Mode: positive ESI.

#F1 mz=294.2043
294.2041 (234, C15H29NNaO3+ precursor), 277.2161 (43), 172.1414 (126), 171.1382 (999, C10H19O2+), 149.0235 (69), 123.0807 (38), 109.1014 (36), 95.0856 (42, C7H11+), 81.0700 (38), 57.0704 (92, C4H9+)
Result: Ion C15H29NNaO3+, likely [M+Na]+ of C15H29NO3; structure open. This ion alone may not settle the call. Confidence 0.91. Retention time: 260 s.

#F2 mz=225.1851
149.1326 (351, C11H17+ (loss of C3H8O2)), 109.1014 (227, C8H13+), 95.0855 (233, C7H11+), 91.0542 (999, C7H7+), 90.9767 (224), 83.0857 (971, C6H11+), 81.0700 (151, C6H9+), 73.0287 (242, C3H5O2+), 57.0704 (192, C4H9+), 55.0547 (687, C4H7+)
Result: Ion formula C14H25O2+; adduct and structure open. Confidence 0.99. Retention time: 268 s.

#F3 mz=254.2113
254.2114 (750, C15H28NO2+ precursor), 237.1850 (475, C15H25O2+ (loss of NH3)), 135.1171 (488, C10H15+), 121.1014 (633), 109.1014 (877, C8H13+), 107.0857 (460, C8H11+), 95.0856 (999, C7H11+), 83.0857 (548, C6H11+), 81.0700 (747, C6H9+), 69.0702 (709, C5H9+)
Result: Ion formula C15H28NO2+; adduct and structure open. Confidence 0.99. Retention time: 259 s.

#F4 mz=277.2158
277.2162 (794, C18H29O2+ precursor), 235.1693 (999, C15H23O2+ (loss of C3H6)), 219.0570 (397), 171.1381 (440, C10H19O2+), 149.0235 (627), 95.0856 (368, C7H11+), 93.0700 (390, C7H9+), 81.0701 (370, C6H9+), 67.0546 (305, C5H7+), 57.0704 (376, C4H9+)
Result: Ion formula C18H29O2+; adduct and structure open. Confidence 1.00. Retention time: 264 s.

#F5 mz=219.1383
219.1380 (999, C14H19O2+ precursor), 177.1278 (48, C12H17O+ (loss of C2H2O)), 173.1328 (52, C13H17+ (loss of CH2O2)), 163.0754 (166, C10H11O2+ (loss of C4H8)), 121.1015 (61), 107.0857 (63, C8H11+), 95.0856 (53, C7H11+), 90.9767 (63), 81.0701 (62, C6H9+), 57.0704 (79, C4H9+)
Result: Ion formula C14H19O2+; adduct and structure open. Confidence 0.98. Retention time: 260 s.

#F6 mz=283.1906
267.1957 (220), 249.1850 (161), 150.0997 (135), 149.0963 (999, C10H13O+), 121.0650 (569, C8H9O+), 109.1014 (157, C8H13+), 95.0856 (176, C7H11+), 81.0701 (152, C6H9+), 69.0702 (173, C5H9+), 57.0704 (124, C4H9+)
Result: Ion C16H27O4+, likely [M+H]+ of C16H26O4; structure open. Confidence 0.92. Retention time: 270 s.

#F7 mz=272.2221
255.2150 (203), 254.2115 (999, C15H28NO2+ (loss of H2O)), 236.2009 (131, C15H26NO+ (loss of 2 H2O)), 208.2063 (234, C14H26N+ (loss of CH2O2 + H2O)), 135.1171 (116, C10H15+), 121.1014 (122), 109.1014 (183, C8H13+), 95.0856 (221, C7H11+), 81.0700 (141, C6H9+), 69.0702 (129, C5H9+)
Result: Ion C15H30NO3+, likely [M+H]+ of C15H29NO3; structure open. Confidence 0.95. Retention time: 259 s.
Chance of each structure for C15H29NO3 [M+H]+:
- 15-amino-15-oxopentadecanoic acid, NC(=O)CCCCCCCCCCCCCC(=O)O (in silico) 0.16
- not listed 0.84

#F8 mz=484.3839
284.1786 (63), 283.1752 (436, C12H27O7+), 239.1490 (45, C10H23O6+), 195.1237 (37), 177.1124 (136, C8H17O4+), 133.0862 (564, C6H13O3+), 101.0598 (192, C5H9O2+), 90.0632 (34), 89.0598 (999, C4H9O2+), 59.0496 (44, C3H7O+)
Result: Ion C24H54NO8+, likely [M+NH4]+ of C24H50O8; structure open. Confidence 0.95. Retention time: 259 s.
Chance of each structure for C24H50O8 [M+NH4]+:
- OCCCCCCCCCCCCOCCOCCOCCOCCOCCOCCO 0.26
- CCCCCCCCCCC(O)COCCOCCOCCOCCOCCOCCO 0.06
- not listed 0.68

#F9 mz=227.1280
186.1857 (125), 175.1485 (124), 109.1014 (202, C8H13+), 95.0856 (266, C7H11+), 90.9767 (196), 83.0857 (999, C6H11+), 81.0701 (136, C6H9+), 73.0287 (250, C3H5O2+), 69.0702 (116, C5H9+), 55.0548 (659, C4H7+)
Result: Ion C12H19O4+, likely [M+H]+ of C12H18O4; structure open. Confidence 0.97. Retention time: 270 s.
Chance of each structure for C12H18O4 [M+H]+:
- 1,6-Bis(acryloyloxy)hexane, C=CC(=O)OCCCCCCOC(=O)C=C 0.20
- (3-methyl-5-prop-2-enoyloxypentyl) prop-2-enoate, C=CC(=O)OCCC(C)CCOC(=O)C=C 0.04
- not listed 0.76

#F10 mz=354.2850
337.2584 (206, C17H37O6+ (loss of NH3)), 311.1858 (58), 239.1490 (97, C10H23O6+), 237.1121 (103), 209.1174 (79), 187.1696 (67, C11H23O2+), 177.1124 (59, C8H17O4+), 133.0863 (369, C6H13O3+), 89.0598 (999, C4H9O2+), 57.0704 (588, C4H9+)
Result: Ion C17H40NO6+, likely [M+NH4]+ of C17H36O6; structure open. Likely class: Organooxygen compounds. Confidence 0.98. Retention time: 260 s.
Chance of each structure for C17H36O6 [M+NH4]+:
- 2-[2-[2-[2-(2-heptoxyethoxy)ethoxy]ethoxy]ethoxy]ethanol, CCCCCCCOCCOCCOCCOCCOCCO 0.17
- CCC(C)CCCOCCOCCOCCOCCOCCO 0.06
- CC(C)CCCCOCCOCCOCCOCCOCCO 0.05
- not listed 0.72

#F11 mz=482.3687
283.1753 (554, C12H27O7+), 183.1747 (321, C12H23O+), 177.1123 (142, C8H17O4+), 165.1639 (100, C12H21+), 133.0863 (691, C6H13O3+), 109.1014 (129, C8H13+), 101.0599 (124, C5H9O2+), 97.1013 (92, C7H13+), 95.0856 (93, C7H11+), 89.0598 (999, C4H9O2+)
Result: Ion C24H52NO8+, likely [M+NH4]+ of C24H48O8; structure open. Confidence 0.98. Retention time: 270 s.

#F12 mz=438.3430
239.1491 (999, C10H23O6+), 195.1234 (122, C8H19O5+), 183.1748 (423, C12H23O+), 165.1640 (112, C12H21+), 151.0968 (103, C6H15O4+), 133.0863 (619, C6H13O3+), 109.1014 (135, C8H13+), 97.1013 (95, C7H13+), 95.0856 (136, C7H11+), 89.0598 (957, C4H9O2+)
Result: Ion C22H48NO7+, likely [M+NH4]+ of C22H44O7; structure open. Likely class: Organooxygen compounds. Confidence 0.96. Retention time: 269 s.

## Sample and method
MS platform: Q Exactive
Run details: run type: blank
Dataset: Mono-Colonized GF Reporter Mice
Keywords: Germ-free, Mouse
Accession: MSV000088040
